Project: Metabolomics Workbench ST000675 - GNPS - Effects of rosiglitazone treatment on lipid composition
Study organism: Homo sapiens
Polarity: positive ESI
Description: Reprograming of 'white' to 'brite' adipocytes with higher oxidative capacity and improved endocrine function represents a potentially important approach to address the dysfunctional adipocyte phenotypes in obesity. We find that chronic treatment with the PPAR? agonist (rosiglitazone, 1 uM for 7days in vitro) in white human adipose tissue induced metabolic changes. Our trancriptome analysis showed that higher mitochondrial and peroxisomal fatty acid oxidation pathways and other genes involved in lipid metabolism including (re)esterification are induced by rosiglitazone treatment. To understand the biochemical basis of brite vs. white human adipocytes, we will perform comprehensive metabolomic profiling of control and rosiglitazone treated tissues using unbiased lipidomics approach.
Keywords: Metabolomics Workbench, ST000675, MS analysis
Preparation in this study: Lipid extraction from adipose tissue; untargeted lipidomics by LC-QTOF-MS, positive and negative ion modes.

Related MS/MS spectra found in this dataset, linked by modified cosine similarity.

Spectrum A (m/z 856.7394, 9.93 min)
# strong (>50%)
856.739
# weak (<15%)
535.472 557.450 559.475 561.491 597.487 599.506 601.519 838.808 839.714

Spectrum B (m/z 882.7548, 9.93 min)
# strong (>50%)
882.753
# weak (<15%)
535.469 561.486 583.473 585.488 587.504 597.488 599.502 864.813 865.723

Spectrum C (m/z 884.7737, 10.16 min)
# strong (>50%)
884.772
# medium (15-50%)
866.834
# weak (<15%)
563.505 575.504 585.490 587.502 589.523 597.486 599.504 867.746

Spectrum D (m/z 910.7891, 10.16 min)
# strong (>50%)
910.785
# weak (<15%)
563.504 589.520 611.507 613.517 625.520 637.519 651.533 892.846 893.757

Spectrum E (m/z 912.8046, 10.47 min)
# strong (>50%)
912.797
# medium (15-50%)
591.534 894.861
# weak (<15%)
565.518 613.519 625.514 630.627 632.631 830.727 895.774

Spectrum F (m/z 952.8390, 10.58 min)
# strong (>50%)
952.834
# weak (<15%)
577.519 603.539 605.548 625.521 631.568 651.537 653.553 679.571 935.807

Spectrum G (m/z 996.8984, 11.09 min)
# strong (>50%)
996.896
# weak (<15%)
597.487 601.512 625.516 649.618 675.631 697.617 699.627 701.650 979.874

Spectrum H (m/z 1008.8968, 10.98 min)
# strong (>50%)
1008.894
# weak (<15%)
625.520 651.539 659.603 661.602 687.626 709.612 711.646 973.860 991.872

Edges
C - B: 2.019 (+H2)
D - C: 26.015 (+C2H2)
C - A: 28.034 (+C2H4)
E - C: 28.031 (+C2H4)
F - D: 42.050 (+C3H6)
G - D: 86.109 (+C6H14)
H - D: 98.108 (+C7H14)

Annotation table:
C: [M+NH4]+ of TG 53:5, C56H98O6 (rule-based lipid annotation).
B: [M+NH4]+ of TG 53:6, C56H96O6 (rule-based lipid annotation).
D: triacylglycerol; TG 55:6; C58H100O6; [M+NH4]+.
A: [M+NH4]+ of TG 51:5, C54H94O6 (rule-based lipid annotation). Only the total of carbons and double bonds is known.
E: Composition C58H106NO6+; not identified further. Class: Glycerolipids.
F: triacylglycerol; TG 58:6; C61H106O6; [M+NH4]+. Sum composition; the individual chains are not resolved.
G: triacylglycerol; TG 61:5; C64H114O6; [M+NH4]+. Only the total of carbons and double bonds is known.
H: Composition C65H118NO6+; not identified further. Class: Glycerolipids.
